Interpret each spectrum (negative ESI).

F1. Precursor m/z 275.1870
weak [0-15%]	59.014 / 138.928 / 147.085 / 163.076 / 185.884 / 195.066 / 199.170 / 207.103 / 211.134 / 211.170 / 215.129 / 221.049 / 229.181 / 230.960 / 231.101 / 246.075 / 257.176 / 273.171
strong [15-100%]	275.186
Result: Ion formula C14H27O5-; adduct and structure open. Class: Fatty Acyls. (p = 0.99). CE 25.
Assigned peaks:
m/z 275.186 C14H27O5- (precursor)
m/z 257.176 C14H25O4- (H2O lost)
m/z 229.181 C13H25O3- (CH2O2 lost)
m/z 215.129 C11H19O4- (C3H8O lost)
m/z 211.170 C13H23O2- (CH2O2 + H2O lost)
m/z 211.134 C12H19O3- (C2H8O2 lost)
m/z 199.170 C12H23O2- (C2H4O3 lost)
m/z 59.014 C2H3O2-

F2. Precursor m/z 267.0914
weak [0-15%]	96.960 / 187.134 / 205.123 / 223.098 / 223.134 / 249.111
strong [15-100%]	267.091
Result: C10H19O6S-; most likely C10H20O6S as [M-H]-. No structure assigned. (p = 0.95). CE 20.
Assigned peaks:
m/z 267.091 C10H19O6S- (precursor)
m/z 187.134 C10H19O3- (SO3 lost)
m/z 96.960 HO4S-

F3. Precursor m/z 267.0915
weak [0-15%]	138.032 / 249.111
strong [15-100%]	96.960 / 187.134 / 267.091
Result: C10H19O6S-; most likely C10H20O6S as [M-H]-. No structure assigned. (p = 0.99). CE 30.
Assigned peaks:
m/z 267.091 C10H19O6S- (precursor)
m/z 187.134 C10H19O3- (SO3 lost)
m/z 96.960 HO4S-

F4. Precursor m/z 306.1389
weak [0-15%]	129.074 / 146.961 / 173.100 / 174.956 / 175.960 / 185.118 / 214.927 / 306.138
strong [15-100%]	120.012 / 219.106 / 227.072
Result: C13H24NO5S-; most likely C13H25NO5S as [M-H]-. No structure assigned. (p = 0.96). CE 30.
Assigned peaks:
m/z 306.138 C13H24NO5S- (precursor)
m/z 219.106 C10H19O3S- (C3H5NO2 lost)
m/z 185.118 C10H17O3-
m/z 173.100 C9H17OS-
m/z 129.074 C7H13S-
m/z 120.012 C3H6NO2S-

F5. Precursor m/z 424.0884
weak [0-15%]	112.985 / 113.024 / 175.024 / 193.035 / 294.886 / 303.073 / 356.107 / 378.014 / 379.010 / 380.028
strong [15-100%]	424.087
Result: No confident match or formula. CE 15.

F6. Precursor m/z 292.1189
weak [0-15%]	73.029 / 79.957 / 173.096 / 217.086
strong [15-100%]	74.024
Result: C15H18NO5-; most likely C15H19NO5 as [M-H]-. No structure assigned. (p = 0.78). CE 50.
Assigned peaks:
m/z 217.086 C13H13O3- (C2H5NO2 lost)
m/z 173.096 C12H13O-
m/z 74.024 C2H4NO2-
m/z 73.029 C3H5O2-
Structure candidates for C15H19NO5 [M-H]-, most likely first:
CC(Cc1ccc(C(C)C(=O)NCC(=O)O)cc1)C(=O)O (in silico), p=13%
not listed, p=87%

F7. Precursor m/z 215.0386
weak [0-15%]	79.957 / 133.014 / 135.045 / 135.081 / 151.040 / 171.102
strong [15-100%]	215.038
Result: Best ion formula, uncertain: C9H11O4S-. (p = 0.50). CE 10.
Assigned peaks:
m/z 215.038 C9H11O4S- (precursor)
m/z 151.040 C8H7O3- (CH4OS lost)
m/z 135.081 C9H11O- (SO3 lost)
m/z 135.045 C8H7O2- (CH4O2S lost)
Structure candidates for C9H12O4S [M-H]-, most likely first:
3-ethyl-2-methoxybenzenesulfonic acid, CCc1cccc(S(=O)(=O)O)c1OC, p=31%
not listed, p=69%

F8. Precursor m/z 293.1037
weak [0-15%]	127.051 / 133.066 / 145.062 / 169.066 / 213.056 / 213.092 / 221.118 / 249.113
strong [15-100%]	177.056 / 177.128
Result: Best ion formula, uncertain: C15H17O6-. (p = 0.89). CE 40.
Assigned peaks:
m/z 249.113 C14H17O4- (CO2 lost)
m/z 221.118 C13H17O3- (C2O3 lost)
m/z 213.092 C14H13O2- (CH4O4 lost)
m/z 213.056 C13H9O3- (C2H8O3 lost)
m/z 177.128 C12H17O-
m/z 177.056 C10H9O3-
m/z 169.066 C12H9O-
m/z 133.066 C9H9O-

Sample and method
Species named by the depositors: Homo sapiens
Title: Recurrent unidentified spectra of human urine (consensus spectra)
